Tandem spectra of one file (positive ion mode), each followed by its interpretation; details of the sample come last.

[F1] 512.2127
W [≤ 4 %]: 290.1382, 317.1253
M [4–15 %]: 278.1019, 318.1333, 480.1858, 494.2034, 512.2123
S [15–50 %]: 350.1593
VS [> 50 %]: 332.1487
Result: Ion formula C24H34NO11+; adduct and structure open. It comes off at 5.1 min.
Peak assignments: 512.2123 C24H34NO11+ precursor | 494.2034 C24H32NO10+ (H2O lost) | 480.1858 C23H30NO10+ (CH4O lost) | 350.1593 C18H24NO6+ | 332.1487 C18H22NO5+ | 318.1333 C17H20NO5+ | 278.1019 C14H16NO5+

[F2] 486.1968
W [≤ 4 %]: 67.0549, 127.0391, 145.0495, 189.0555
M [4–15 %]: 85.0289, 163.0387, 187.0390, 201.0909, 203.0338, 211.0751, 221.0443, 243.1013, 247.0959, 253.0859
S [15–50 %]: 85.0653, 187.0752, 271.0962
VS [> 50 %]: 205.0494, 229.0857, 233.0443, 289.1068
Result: C22H32NO11+; most likely C22H28O11 as [M+NH4]+. No structure assigned. It comes off at 5.1 min.
Peak assignments: 289.1068 C16H17O5+ | 253.0859 C16H13O3+ | 247.0959 C14H15O4+ | 243.1013 C15H15O3+ | 233.0443 C12H9O5+ | 229.0857 C14H13O3+ | 221.0443 C11H9O5+ | 211.0751 C14H11O2+ | 205.0494 C11H9O4+ | 203.0338 C11H7O4+ | 201.0909 C13H13O2+ | 187.0752 C12H11O2+ | 187.0390 C11H7O3+ | 163.0387 C9H7O3+ | 85.0653 C5H9O+ | 85.0289 C4H5O2+

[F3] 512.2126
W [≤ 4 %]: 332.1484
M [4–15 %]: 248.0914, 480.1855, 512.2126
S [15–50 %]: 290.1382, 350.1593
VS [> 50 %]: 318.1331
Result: Ion formula C24H34NO11+; adduct and structure open. It comes off at 5.2 min.
Peak assignments: 512.2126 C24H34NO11+ precursor | 480.1855 C23H30NO10+ (CH4O lost) | 350.1593 C18H24NO6+ | 318.1331 C17H20NO5+ | 290.1382 C16H20NO4+ | 248.0914 C13H14NO4+

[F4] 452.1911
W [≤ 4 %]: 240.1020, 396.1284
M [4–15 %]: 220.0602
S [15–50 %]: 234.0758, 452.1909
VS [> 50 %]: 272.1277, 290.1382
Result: C22H30NO9+; most likely C22H29NO9 as [M+H]+. No structure assigned. It comes off at 5.1 min.
Peak assignments: 452.1909 C22H30NO9+ precursor | 290.1382 C16H20NO4+ | 272.1277 C16H18NO3+ | 234.0758 C12H12NO4+ | 220.0602 C11H10NO4+

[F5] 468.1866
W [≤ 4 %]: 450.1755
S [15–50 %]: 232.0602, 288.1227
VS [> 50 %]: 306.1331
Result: Ion formula C22H30NO10+; adduct and structure open. It comes off at 5.2 min.
Peak assignments: 306.1331 C16H20NO5+ | 288.1227 C16H18NO4+ | 232.0602 C12H10NO4+

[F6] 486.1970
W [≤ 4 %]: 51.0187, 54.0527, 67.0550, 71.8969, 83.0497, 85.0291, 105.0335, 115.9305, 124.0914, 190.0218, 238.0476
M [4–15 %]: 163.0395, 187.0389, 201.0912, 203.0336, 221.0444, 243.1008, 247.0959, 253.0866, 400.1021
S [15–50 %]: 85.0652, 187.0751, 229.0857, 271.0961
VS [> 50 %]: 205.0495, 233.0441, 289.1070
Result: C22H32NO11+; most likely C22H28O11 as [M+NH4]+. No structure assigned. It comes off at 5.2 min.
Peak assignments: 289.1070 C16H17O5+ | 253.0866 C16H13O3+ | 247.0959 C14H15O4+ | 243.1008 C15H15O3+ | 233.0441 C12H9O5+ | 229.0857 C14H13O3+ | 221.0444 C11H9O5+ | 205.0495 C11H9O4+ | 203.0336 C11H7O4+ | 201.0912 C13H13O2+ | 187.0751 C12H11O2+ | 187.0389 C11H7O3+ | 163.0395 C9H7O3+ | 85.0652 C5H9O+

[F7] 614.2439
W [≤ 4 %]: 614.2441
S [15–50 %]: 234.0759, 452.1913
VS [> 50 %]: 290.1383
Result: C28H40NO14+; most likely C28H39NO14 as [M+H]+. No structure assigned. Likely class: Quinolines and derivatives. It comes off at 5.1 min.
Peak assignments: 614.2441 C28H40NO14+ precursor | 452.1913 C22H30NO9+ | 290.1383 C16H20NO4+ | 234.0759 C12H12NO4+

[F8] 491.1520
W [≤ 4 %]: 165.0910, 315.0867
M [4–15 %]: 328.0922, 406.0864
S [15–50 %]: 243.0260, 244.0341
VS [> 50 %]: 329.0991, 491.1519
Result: C22H28NaO11+; most likely C22H28O11 as [M+Na]+. No structure assigned. It comes off at 5.1 min.
Peak assignments: 491.1519 C22H28NaO11+ precursor | 329.0991 C16H18NaO6+ | 244.0341 C11H9NaO5+• | 243.0260 C11H8NaO5+

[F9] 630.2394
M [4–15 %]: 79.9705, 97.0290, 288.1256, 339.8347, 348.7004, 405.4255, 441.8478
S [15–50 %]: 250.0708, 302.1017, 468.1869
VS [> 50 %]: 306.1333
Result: Ion formula C28H40NO15+; adduct and structure open. It comes off at 5.2 min.
Peak assignments: 468.1869 C22H30NO10+ | 306.1333 C16H20NO5+ | 302.1017 C16H16NO5+ | 250.0708 C12H12NO5+ | 97.0290 C5H5O2+

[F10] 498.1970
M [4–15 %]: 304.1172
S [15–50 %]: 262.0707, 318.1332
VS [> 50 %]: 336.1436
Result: Ion formula C23H32NO11+; adduct and structure open. It comes off at 5.2 min.
Peak assignments: 336.1436 C17H22NO6+ | 318.1332 C17H20NO5+ | 304.1172 C16H18NO5+ | 262.0707 C13H12NO5+

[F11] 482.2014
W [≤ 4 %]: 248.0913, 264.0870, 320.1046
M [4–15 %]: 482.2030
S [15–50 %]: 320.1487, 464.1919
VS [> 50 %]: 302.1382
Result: Ion formula C23H32NO10+; adduct and structure open. Likely class: Quinolines and derivatives. It comes off at 5.1 min.
Peak assignments: 482.2030 C23H32NO10+ precursor | 464.1919 C23H30NO9+ (H2O lost) | 320.1487 C17H22NO5+ | 302.1382 C17H20NO4+

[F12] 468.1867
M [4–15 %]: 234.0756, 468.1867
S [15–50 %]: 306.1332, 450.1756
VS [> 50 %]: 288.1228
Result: C22H30NO10+; most likely C22H29NO10 as [M+H]+. No structure assigned. Likely class: Quinolines and derivatives. It comes off at 5.1 min.
Peak assignments: 468.1867 C22H30NO10+ precursor | 450.1756 C22H28NO9+ (H2O lost) | 306.1332 C16H20NO5+ | 288.1228 C16H18NO4+ | 234.0756 C12H12NO4+

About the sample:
Organism or sample type: Ptelea trifoliata
Instrument: Orbitrap Fusion
Study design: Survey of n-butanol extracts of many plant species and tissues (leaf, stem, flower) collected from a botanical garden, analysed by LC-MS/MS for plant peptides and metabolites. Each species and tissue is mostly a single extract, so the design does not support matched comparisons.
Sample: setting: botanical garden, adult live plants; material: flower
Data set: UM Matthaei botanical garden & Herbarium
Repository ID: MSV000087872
